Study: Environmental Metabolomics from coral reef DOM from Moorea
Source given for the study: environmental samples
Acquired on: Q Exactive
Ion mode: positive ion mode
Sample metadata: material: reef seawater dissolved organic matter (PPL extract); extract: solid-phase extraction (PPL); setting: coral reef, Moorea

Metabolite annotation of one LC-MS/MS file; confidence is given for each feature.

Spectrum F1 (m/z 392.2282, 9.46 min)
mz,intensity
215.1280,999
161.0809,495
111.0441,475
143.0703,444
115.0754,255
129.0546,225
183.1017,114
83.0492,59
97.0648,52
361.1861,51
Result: C18H34NO8+; most likely C18H30O8 as [M+NH4]+. No structure assigned. Estimated probability 1.00.
Candidates for C18H30O8 [M+NH4]+, with the chance of each: 27% COC(=O)CCCCC(=O)OCCCCOC(=O)CCCCC(=O)OC | 73% none of these
Fragment ions: 361.1861 = C17H29O8+ loss of CH5N | 215.1280 = C11H19O4+ | 183.1017 = C10H15O3+ | 161.0809 = C7H13O4+ | 143.0703 = C7H11O3+ | 129.0546 = C6H9O3+ | 115.0754 = C6H11O2+ | 111.0441 = C6H7O2+ | 97.0648 = C6H9O+ | 83.0492 = C5H7O+

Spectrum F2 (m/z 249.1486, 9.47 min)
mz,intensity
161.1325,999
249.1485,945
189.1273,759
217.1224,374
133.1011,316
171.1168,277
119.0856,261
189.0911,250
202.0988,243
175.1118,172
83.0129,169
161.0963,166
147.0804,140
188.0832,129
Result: Composition C15H21O3+; not identified further. Estimated probability 1.00.
Fragment ions: 249.1485 = C15H21O3+ (precursor) | 217.1224 = C14H17O2+ loss of CH4O | 202.0988 = C13H14O2+• | 189.1273 = C13H17O+ loss of C2H4O2 | 189.0911 = C12H13O2+ loss of C3H8O | 188.0832 = C12H12O2+• | 175.1118 = C12H15O+ loss of C3H6O2 | 171.1168 = C13H15+ loss of C2H6O3 | 161.1325 = C12H17+ loss of C3H4O3 | 161.0963 = C11H13O+ loss of C4H8O2 | 147.0804 = C10H11O+ | 133.1011 = C10H13+ | 119.0856 = C9H11+ | 83.0129 = C4H3O2+

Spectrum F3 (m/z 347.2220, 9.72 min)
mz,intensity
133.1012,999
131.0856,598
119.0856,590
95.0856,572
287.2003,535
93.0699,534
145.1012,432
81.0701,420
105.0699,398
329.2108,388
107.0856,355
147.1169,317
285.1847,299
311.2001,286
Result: Composition C21H31O4+; not identified further. Estimated probability 1.00.
Fragment ions: 329.2108 = C21H29O3+ loss of H2O | 311.2001 = C21H27O2+ loss of 2 H2O | 287.2003 = C19H27O2+ loss of C2H4O2 | 285.1847 = C19H25O2+ loss of C2H6O2 | 147.1169 = C11H15+ | 145.1012 = C11H13+ | 133.1012 = C10H13+ | 131.0856 = C10H11+ | 119.0856 = C9H11+ | 107.0856 = C8H11+ | 105.0699 = C8H9+ | 95.0856 = C7H11+ | 93.0699 = C7H9+ | 81.0701 = C6H9+

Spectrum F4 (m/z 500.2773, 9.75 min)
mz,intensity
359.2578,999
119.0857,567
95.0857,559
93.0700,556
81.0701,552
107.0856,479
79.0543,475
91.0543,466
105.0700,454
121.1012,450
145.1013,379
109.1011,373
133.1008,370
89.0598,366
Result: lysophosphatidylethanolamine; LPE 20:5; C25H42NO7P; [M+H]+.
Fragment ions: 359.2578 = C23H35O3+ | 145.1013 = C11H13+ | 133.1008 = C10H13+ | 121.1012 = C9H13+ | 119.0857 = C9H11+ | 109.1011 = C8H13+ | 107.0856 = C8H11+ | 105.0700 = C8H9+ | 95.0857 = C7H11+ | 93.0700 = C7H9+ | 91.0543 = C7H7+ | 81.0701 = C6H9+ | 79.0543 = C6H7+

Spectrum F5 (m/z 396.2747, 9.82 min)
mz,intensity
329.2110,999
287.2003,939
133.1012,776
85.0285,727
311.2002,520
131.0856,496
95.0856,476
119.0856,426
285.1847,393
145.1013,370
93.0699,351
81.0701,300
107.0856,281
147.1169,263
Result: C22H38NO5+; most likely C22H34O5 as [M+NH4]+. No structure assigned. Estimated probability 0.99.
Fragment ions: 329.2110 = C21H29O3+ loss of CH9NO2 | 311.2002 = C21H27O2+ loss of CH11NO3 | 287.2003 = C19H27O2+ | 285.1847 = C19H25O2+ | 147.1169 = C11H15+ | 145.1013 = C11H13+ | 133.1012 = C10H13+ | 131.0856 = C10H11+ | 119.0856 = C9H11+ | 107.0856 = C8H11+ | 95.0856 = C7H11+ | 93.0699 = C7H9+ | 85.0285 = C4H5O2+ | 81.0701 = C6H9+

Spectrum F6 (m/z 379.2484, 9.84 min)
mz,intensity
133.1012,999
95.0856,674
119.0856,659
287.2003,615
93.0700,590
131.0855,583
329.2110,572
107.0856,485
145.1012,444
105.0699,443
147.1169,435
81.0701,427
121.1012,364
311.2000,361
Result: C22H35O5+; most likely C22H34O5 as [M+H]+. No structure assigned. Estimated probability 0.98.
Fragment ions: 329.2110 = C21H29O3+ loss of CH6O2 | 311.2000 = C21H27O2+ loss of CH8O3 | 287.2003 = C19H27O2+ loss of C3H8O3 | 147.1169 = C11H15+ | 145.1012 = C11H13+ | 133.1012 = C10H13+ | 131.0855 = C10H11+ | 121.1012 = C9H13+ | 119.0856 = C9H11+ | 107.0856 = C8H11+ | 105.0699 = C8H9+ | 95.0856 = C7H11+ | 93.0700 = C7H9+ | 81.0701 = C6H9+

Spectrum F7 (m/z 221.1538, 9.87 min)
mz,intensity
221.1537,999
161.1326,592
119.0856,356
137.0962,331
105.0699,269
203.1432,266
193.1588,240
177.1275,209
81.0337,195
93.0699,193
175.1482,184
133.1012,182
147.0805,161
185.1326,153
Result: Composition C14H21O2+; not identified further. Estimated probability 1.00.
Fragment ions: 221.1537 = C14H21O2+ (precursor) | 203.1432 = C14H19O+ loss of H2O | 193.1588 = C13H21O+ loss of CO | 185.1326 = C14H17+ loss of 2 H2O | 177.1275 = C12H17O+ loss of C2H4O | 175.1482 = C13H19+ loss of CH2O2 | 161.1326 = C12H17+ loss of C2H4O2 | 147.0805 = C10H11O+ loss of C4H10O | 137.0962 = C9H13O+ loss of C5H8O | 133.1012 = C10H13+ loss of C4H8O2 | 119.0856 = C9H11+ | 105.0699 = C8H9+ | 93.0699 = C7H9+ | 81.0337 = C5H5O+

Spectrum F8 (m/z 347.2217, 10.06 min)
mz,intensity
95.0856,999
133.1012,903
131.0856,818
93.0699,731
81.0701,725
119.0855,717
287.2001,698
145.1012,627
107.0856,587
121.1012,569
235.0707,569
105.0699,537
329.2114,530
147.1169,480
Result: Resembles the [M+H-H2O]+ spectrum of FA 20:5;O (m/z 301.2162); the precursor differs by +CH2O2. That gives C21H31O4+. Treat the relationship as a lead only.
Fragment ions: 329.2114 = C21H29O3+ loss of H2O | 287.2001 = C19H27O2+ loss of C2H4O2 | 147.1169 = C11H15+ | 145.1012 = C11H13+ | 133.1012 = C10H13+ | 131.0856 = C10H11+ | 121.1012 = C9H13+ | 119.0855 = C9H11+ | 107.0856 = C8H11+ | 105.0699 = C8H9+ | 95.0856 = C7H11+ | 93.0699 = C7H9+ | 81.0701 = C6H9+

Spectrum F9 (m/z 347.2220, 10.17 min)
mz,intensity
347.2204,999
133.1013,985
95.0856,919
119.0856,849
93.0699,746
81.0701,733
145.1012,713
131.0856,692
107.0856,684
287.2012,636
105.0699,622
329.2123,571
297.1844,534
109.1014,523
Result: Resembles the [M+H-H2O]+ spectrum of FA 20:5;O (m/z 301.2162); the precursor differs by +CH2O2. That gives C21H31O4+. Treat the relationship as a lead only.
Fragment ions: 347.2204 = C21H31O4+ (precursor) | 329.2123 = C21H29O3+ loss of H2O | 287.2012 = C19H27O2+ loss of C2H4O2 | 145.1012 = C11H13+ | 133.1013 = C10H13+ | 131.0856 = C10H11+ | 119.0856 = C9H11+ | 109.1014 = C8H13+ | 107.0856 = C8H11+ | 105.0699 = C8H9+ | 95.0856 = C7H11+ | 93.0699 = C7H9+ | 81.0701 = C6H9+

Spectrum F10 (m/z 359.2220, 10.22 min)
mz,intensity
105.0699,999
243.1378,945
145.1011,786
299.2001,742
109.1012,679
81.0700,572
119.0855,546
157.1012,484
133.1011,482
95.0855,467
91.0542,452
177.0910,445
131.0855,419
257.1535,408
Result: Composition C22H31O4+; not identified further. Estimated probability 1.00.
Fragment ions: 299.2001 = C20H27O2+ loss of C2H4O2 | 257.1535 = C17H21O2+ | 243.1378 = C16H19O2+ | 177.0910 = C11H13O2+ | 157.1012 = C12H13+ | 145.1011 = C11H13+ | 133.1011 = C10H13+ | 131.0855 = C10H11+ | 119.0855 = C9H11+ | 109.1012 = C8H13+ | 105.0699 = C8H9+ | 95.0855 = C7H11+ | 91.0542 = C7H7+ | 81.0700 = C6H9+

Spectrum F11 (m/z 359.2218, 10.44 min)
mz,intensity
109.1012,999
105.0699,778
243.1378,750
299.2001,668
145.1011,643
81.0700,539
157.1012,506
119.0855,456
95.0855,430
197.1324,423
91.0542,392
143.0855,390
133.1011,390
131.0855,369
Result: Composition C22H31O4+; not identified further. Estimated probability 1.00.
Fragment ions: 299.2001 = C20H27O2+ loss of C2H4O2 | 243.1378 = C16H19O2+ | 197.1324 = C15H17+ | 157.1012 = C12H13+ | 145.1011 = C11H13+ | 143.0855 = C11H11+ | 133.1011 = C10H13+ | 131.0855 = C10H11+ | 119.0855 = C9H11+ | 109.1012 = C8H13+ | 105.0699 = C8H9+ | 95.0855 = C7H11+ | 91.0542 = C7H7+ | 81.0700 = C6H9+

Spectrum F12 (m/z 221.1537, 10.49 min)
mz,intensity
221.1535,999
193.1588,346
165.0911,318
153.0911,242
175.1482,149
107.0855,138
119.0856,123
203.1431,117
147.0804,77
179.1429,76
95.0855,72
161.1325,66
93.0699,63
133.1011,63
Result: C14H21O2+; most likely C14H20O2 as [M+H]+. No structure assigned. Estimated probability 0.94.
Fragment ions: 221.1535 = C14H21O2+ (precursor) | 203.1431 = C14H19O+ loss of H2O | 193.1588 = C13H21O+ loss of CO | 179.1429 = C12H19O+ loss of C2H2O | 175.1482 = C13H19+ loss of CH2O2 | 165.0911 = C10H13O2+ loss of C4H8 | 161.1325 = C12H17+ loss of C2H4O2 | 153.0911 = C9H13O2+ loss of C5H8 | 147.0804 = C10H11O+ loss of C4H10O | 133.1011 = C10H13+ loss of C4H8O2 | 119.0856 = C9H11+ | 107.0855 = C8H11+ | 95.0855 = C7H11+ | 93.0699 = C7H9+

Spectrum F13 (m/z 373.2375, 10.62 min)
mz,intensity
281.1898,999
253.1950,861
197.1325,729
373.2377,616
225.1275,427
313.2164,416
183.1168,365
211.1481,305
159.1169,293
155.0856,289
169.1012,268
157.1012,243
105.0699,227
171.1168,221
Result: Composition C23H33O4+; not identified further. Estimated probability 1.00.
Fragment ions: 373.2377 = C23H33O4+ (precursor) | 313.2164 = C21H29O2+ loss of C2H4O2 | 281.1898 = C20H25O+ loss of C3H8O3 | 253.1950 = C19H25+ | 225.1275 = C16H17O+ | 211.1481 = C16H19+ | 197.1325 = C15H17+ | 183.1168 = C14H15+ | 171.1168 = C13H15+ | 169.1012 = C13H13+ | 159.1169 = C12H15+ | 157.1012 = C12H13+ | 155.0856 = C12H11+ | 105.0699 = C8H9+

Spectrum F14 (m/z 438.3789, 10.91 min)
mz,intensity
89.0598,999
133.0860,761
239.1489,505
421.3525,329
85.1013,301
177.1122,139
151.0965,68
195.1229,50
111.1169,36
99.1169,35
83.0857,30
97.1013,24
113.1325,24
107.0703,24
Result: C23H52NO6+; most likely C23H48O6 as [M+NH4]+. No structure assigned. Class: Organooxygen compounds. Estimated probability 0.99.
Candidates for C23H48O6 [M+NH4]+, with the chance of each: 30% 2-[2-[2-[2-(2-tridecoxyethoxy)ethoxy]ethoxy]ethoxy]ethanol, CCCCCCCCCCCCCOCCOCCOCCOCCOCCO | 70% none of these
Fragment ions: 421.3525 = C23H49O6+ loss of NH3 | 239.1489 = C10H23O6+ | 195.1229 = C8H19O5+ | 151.0965 = C6H15O4+ | 85.1013 = C6H13+

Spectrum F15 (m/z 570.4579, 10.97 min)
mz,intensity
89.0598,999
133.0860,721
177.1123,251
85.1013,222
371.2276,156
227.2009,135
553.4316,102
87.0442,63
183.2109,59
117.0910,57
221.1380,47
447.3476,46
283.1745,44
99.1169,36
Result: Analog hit: Polidocanol | CCCCCCCCCCCCOCCOCCOCCOCCOCCOCCOCCOCCOCCO | [M+NH4]+ | delta -30.0106 | -CH2O. That gives C29H60O9 ([M+NH4]+). Treat the relationship as a lead only.
Fragment ions: 553.4316 = C29H61O9+ loss of NH3 | 371.2276 = C16H35O9+ | 283.1745 = C12H27O7+ | 221.1380 = C10H21O5+ | 183.2109 = C13H27+ | 177.1123 = C8H17O4+ | 133.0860 = C6H13O3+ | 117.0910 = C6H13O2+ | 99.1169 = C7H15+ | 89.0598 = C4H9O2+ | 87.0442 = C4H7O2+ | 85.1013 = C6H13+

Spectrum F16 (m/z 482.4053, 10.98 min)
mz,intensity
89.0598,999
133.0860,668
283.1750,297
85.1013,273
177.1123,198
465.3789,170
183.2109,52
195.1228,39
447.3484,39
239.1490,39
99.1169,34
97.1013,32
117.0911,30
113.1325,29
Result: C25H56NO7+; most likely C25H52O7 as [M+NH4]+. No structure assigned. Estimated probability 0.99.
Candidates for C25H52O7 [M+NH4]+, with the chance of each: 30% CCCCCCCCCCCCCOCCOCCOCCOCCOCCOCCO | 9% CC(C)CCCCCCCCCCOCCOCCOCCOCCOCCOCCO | 61% none of these
Fragment ions: 465.3789 = C25H53O7+ loss of NH3 | 283.1750 = C12H27O7+ | 183.2109 = C13H27+ | 85.1013 = C6H13+

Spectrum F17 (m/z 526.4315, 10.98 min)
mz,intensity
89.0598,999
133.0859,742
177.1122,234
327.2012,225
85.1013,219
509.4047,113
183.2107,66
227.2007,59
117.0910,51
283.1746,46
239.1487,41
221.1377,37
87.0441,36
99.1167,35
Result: C27H60NO8+; most likely C27H56O8 as [M+NH4]+. No structure assigned. Class: Organooxygen compounds. Estimated probability 0.96.
Candidates for C27H56O8 [M+NH4]+, with the chance of each: 19% CCCCCCCCCCCCCOCCOCCOCCOCCOCCOCCOCCO | 10% CCCCCCCCCCCC(C)OCCOCCOCCOCCOCCOCCOCCO (in silico) | 71% none of these
Fragment ions: 509.4047 = C27H57O8+ loss of NH3 | 327.2012 = C14H31O8+ | 283.1746 = C12H27O7+ | 239.1487 = C10H23O6+ | 227.2007 = C14H27O2+ | 183.2107 = C13H27+ | 117.0910 = C6H13O2+ | 85.1013 = C6H13+

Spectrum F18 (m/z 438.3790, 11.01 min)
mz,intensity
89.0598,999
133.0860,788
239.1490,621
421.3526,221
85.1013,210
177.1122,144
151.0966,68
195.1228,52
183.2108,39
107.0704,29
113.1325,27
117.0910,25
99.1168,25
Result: C23H52NO6+; most likely C23H48O6 as [M+NH4]+. No structure assigned. Class: Organooxygen compounds. Estimated probability 0.99.
Candidates for C23H48O6 [M+NH4]+, with the chance of each: 30% 2-[2-[2-[2-(2-tridecoxyethoxy)ethoxy]ethoxy]ethoxy]ethanol, CCCCCCCCCCCCCOCCOCCOCCOCCOCCO | 70% none of these
Fragment ions: 421.3526 = C23H49O6+ loss of NH3 | 239.1490 = C10H23O6+ | 195.1228 = C8H19O5+ | 151.0966 = C6H15O4+ | 85.1013 = C6H13+

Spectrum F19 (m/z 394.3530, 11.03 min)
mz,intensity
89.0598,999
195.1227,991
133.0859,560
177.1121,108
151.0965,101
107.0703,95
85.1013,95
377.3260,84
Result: C21H48NO5+; most likely C21H44O5 as [M+NH4]+. No structure assigned. Estimated probability 0.98.
Candidates for C21H44O5 [M+NH4]+, with the chance of each: 13% 2-[2-[2-(2-tridecoxyethoxy)ethoxy]ethoxy]ethanol, CCCCCCCCCCCCCOCCOCCOCCOCCO | 6% 2-[2-[2-(2-tridecan-7-yloxyethoxy)ethoxy]ethoxy]ethanol, CCCCCCC(CCCCCC)OCCOCCOCCOCCO | 4% CCCCCCCCCCCC(C)OCCOCCOCCOCCO (in silico) | 77% none of these
Fragment ions: 377.3260 = C21H45O5+ loss of NH3 | 195.1227 = C8H19O5+ | 151.0965 = C6H15O4+ | 107.0703 = C4H11O3+ | 85.1013 = C6H13+

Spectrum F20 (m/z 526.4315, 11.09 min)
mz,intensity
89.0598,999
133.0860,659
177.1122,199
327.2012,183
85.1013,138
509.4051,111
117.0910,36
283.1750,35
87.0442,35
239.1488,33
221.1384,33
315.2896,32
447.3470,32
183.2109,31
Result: C27H60NO8+; most likely C27H56O8 as [M+NH4]+. No structure assigned. Estimated probability 0.97.
Candidates for C27H56O8 [M+NH4]+, with the chance of each: 19% CCCCCCCCCCCCCOCCOCCOCCOCCOCCOCCOCCO | 10% CCCCCCCCCCCC(C)OCCOCCOCCOCCOCCOCCOCCO (in silico) | 71% none of these
Fragment ions: 509.4051 = C27H57O8+ loss of NH3 | 327.2012 = C14H31O8+ | 85.1013 = C6H13+

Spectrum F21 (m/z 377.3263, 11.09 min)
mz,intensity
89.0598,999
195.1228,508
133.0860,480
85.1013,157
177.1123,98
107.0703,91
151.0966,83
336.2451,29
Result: C21H45O5+; most likely C21H44O5 as [M+H]+. No structure assigned. Class: Organooxygen compounds. Estimated probability 0.98.
Candidates for C21H44O5 [M+H]+, with the chance of each: 43% 2-[2-[2-(2-tridecoxyethoxy)ethoxy]ethoxy]ethanol, CCCCCCCCCCCCCOCCOCCOCCOCCO | 5% 2-[2-[2-[2-(11-methyldodecoxy)ethoxy]ethoxy]ethoxy]ethanol, CC(C)CCCCCCCCCCOCCOCCOCCOCCO | 52% none of these
Fragment ions: 195.1228 = C8H19O5+ | 151.0966 = C6H15O4+ | 107.0703 = C4H11O3+ | 85.1013 = C6H13+

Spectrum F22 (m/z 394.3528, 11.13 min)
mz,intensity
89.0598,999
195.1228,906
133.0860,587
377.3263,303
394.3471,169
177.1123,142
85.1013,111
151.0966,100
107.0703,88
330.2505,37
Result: C21H48NO5+; most likely C21H44O5 as [M+NH4]+. No structure assigned. Class: Organooxygen compounds. Estimated probability 0.96.
Candidates for C21H44O5 [M+NH4]+, with the chance of each: 13% 2-[2-[2-(2-tridecoxyethoxy)ethoxy]ethoxy]ethanol, CCCCCCCCCCCCCOCCOCCOCCOCCO | 6% 2-[2-[2-(2-tridecan-7-yloxyethoxy)ethoxy]ethoxy]ethanol, CCCCCCC(CCCCCC)OCCOCCOCCOCCO | 4% CCCCCCCCCCCC(C)OCCOCCOCCOCCO (in silico) | 77% none of these
Fragment ions: 377.3263 = C21H45O5+ loss of NH3 | 195.1228 = C8H19O5+ | 151.0966 = C6H15O4+ | 107.0703 = C4H11O3+ | 85.1013 = C6H13+

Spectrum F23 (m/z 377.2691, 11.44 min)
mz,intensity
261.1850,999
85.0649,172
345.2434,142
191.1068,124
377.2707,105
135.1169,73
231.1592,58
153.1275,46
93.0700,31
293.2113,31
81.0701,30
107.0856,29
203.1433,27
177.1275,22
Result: Composition C23H37O4+; not identified further. Estimated probability 0.99.
Fragment ions: 377.2707 = C23H37O4+ (precursor) | 345.2434 = C22H33O3+ loss of CH4O | 261.1850 = C17H25O2+ | 231.1592 = C12H23O4+ | 191.1068 = C12H15O2+ | 153.1275 = C10H17O+ | 135.1169 = C10H15+ | 85.0649 = C5H9O+

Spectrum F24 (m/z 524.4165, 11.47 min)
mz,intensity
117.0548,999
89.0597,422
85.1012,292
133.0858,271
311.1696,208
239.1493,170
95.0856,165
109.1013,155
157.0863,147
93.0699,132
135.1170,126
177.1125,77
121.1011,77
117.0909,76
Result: C27H58NO8+; most likely C27H54O8 as [M+NH4]+. No structure assigned. Estimated probability 0.92.
Candidates for C27H54O8 [M+NH4]+, with the chance of each: 21% CCCCCCCCCCCCCCOCCOCCOCCOCCOCCOCC(=O)OC (in silico) | 79% none of these
Fragment ions: 311.1696 = C13H27O8+ | 239.1493 = C10H23O6+ | 157.0863 = C8H13O3+ | 135.1170 = C10H15+ | 121.1011 = C9H13+ | 117.0909 = C6H13O2+ | 117.0548 = C5H9O3+ | 109.1013 = C8H13+ | 95.0856 = C7H11+ | 93.0699 = C7H9+ | 85.1012 = C6H13+

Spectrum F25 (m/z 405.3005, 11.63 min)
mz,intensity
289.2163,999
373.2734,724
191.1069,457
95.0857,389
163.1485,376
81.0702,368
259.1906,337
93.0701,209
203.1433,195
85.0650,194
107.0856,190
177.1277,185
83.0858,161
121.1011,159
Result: Composition C25H41O4+; not identified further. Estimated probability 0.97.
Fragment ions: 373.2734 = C24H37O3+ loss of CH4O | 289.2163 = C19H29O2+ | 259.1906 = C14H27O4+ | 203.1433 = C14H19O+ | 191.1069 = C12H15O2+ | 177.1277 = C12H17O+ | 163.1485 = C12H19+ | 121.1011 = C9H13+ | 107.0856 = C8H11+ | 95.0857 = C7H11+ | 93.0701 = C7H9+ | 85.0650 = C5H9O+ | 83.0858 = C6H11+ | 81.0702 = C6H9+

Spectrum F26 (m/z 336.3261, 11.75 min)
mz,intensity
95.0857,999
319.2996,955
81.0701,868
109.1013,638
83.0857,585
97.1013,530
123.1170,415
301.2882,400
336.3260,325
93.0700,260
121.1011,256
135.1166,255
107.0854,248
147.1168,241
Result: C22H42NO+; most likely C22H41NO as [M+H]+. No structure assigned. Estimated probability 0.95.
Fragment ions: 336.3260 = C22H42NO+ (precursor) | 319.2996 = C22H39O+ loss of NH3 | 147.1168 = C11H15+ | 135.1166 = C10H15+ | 123.1170 = C9H15+ | 121.1011 = C9H13+ | 109.1013 = C8H13+ | 107.0854 = C8H11+ | 97.1013 = C7H13+ | 95.0857 = C7H11+ | 93.0700 = C7H9+ | 83.0857 = C6H11+ | 81.0701 = C6H9+

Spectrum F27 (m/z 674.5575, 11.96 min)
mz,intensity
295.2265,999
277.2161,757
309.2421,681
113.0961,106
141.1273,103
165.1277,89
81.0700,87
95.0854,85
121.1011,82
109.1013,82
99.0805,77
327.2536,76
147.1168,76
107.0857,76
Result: Composition C38H76NO8+; not identified further. Estimated probability 0.97.
Fragment ions: 327.2536 = C19H35O4+ | 309.2421 = C19H33O3+ | 295.2265 = C18H31O3+ | 277.2161 = C18H29O2+ | 165.1277 = C11H17O+ | 147.1168 = C11H15+ | 141.1273 = C9H17O+ | 121.1011 = C9H13+ | 113.0961 = C7H13O+ | 109.1013 = C8H13+ | 107.0857 = C8H11+ | 99.0805 = C6H11O+ | 95.0854 = C7H11+ | 81.0700 = C6H9+

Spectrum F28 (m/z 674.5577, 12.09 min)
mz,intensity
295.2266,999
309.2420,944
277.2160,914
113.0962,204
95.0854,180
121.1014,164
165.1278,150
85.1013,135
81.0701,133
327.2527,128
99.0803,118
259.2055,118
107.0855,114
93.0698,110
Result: C38H76NO8+; most likely C38H72O8 as [M+NH4]+. No structure assigned. Estimated probability 0.97.
Fragment ions: 327.2527 = C19H35O4+ | 309.2420 = C19H33O3+ | 295.2266 = C18H31O3+ | 277.2160 = C18H29O2+ | 259.2055 = C18H27O+ | 165.1278 = C11H17O+ | 121.1014 = C9H13+ | 113.0962 = C7H13O+ | 107.0855 = C8H11+ | 99.0803 = C6H11O+ | 95.0854 = C7H11+ | 93.0698 = C7H9+ | 85.1013 = C6H13+ | 81.0701 = C6H9+

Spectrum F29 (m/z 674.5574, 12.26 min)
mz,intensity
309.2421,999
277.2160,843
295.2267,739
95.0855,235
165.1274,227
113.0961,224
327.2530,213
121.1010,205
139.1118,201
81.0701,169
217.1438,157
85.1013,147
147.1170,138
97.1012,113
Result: Composition C38H76NO8+; not identified further. Estimated probability 0.97.
Fragment ions: 327.2530 = C19H35O4+ | 309.2421 = C19H33O3+ | 295.2267 = C18H31O3+ | 277.2160 = C18H29O2+ | 217.1438 = C11H21O4+ | 165.1274 = C11H17O+ | 147.1170 = C11H15+ | 139.1118 = C9H15O+ | 121.1010 = C9H13+ | 113.0961 = C7H13O+ | 97.1012 = C7H13+ | 95.0855 = C7H11+ | 85.1013 = C6H13+ | 81.0701 = C6H9+

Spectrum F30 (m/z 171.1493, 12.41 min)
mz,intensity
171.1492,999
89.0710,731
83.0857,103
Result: C9H19N2O+; most likely C9H18N2O as [M+H]+. No structure assigned. Estimated probability 0.94.
Candidates for C9H18N2O [M+H]+, with the chance of each: 8% 2-amino-N-cyclohexylpropanamide, CC(N)C(=O)NC1CCCCC1 | 4% 2-(methylamino)-N-(1-methylcyclopentyl)acetamide, CNCC(=O)NC1(C)CCCC1 | 4% 1-Cyclohexyl-3-ethylurea, CCNC(=O)NC1CCCCC1 | 84% none of these
Fragment ions: 171.1492 = C9H19N2O+ (precursor) | 89.0710 = C3H9N2O+ loss of C6H10 | 83.0857 = C6H11+ loss of C3H8N2O
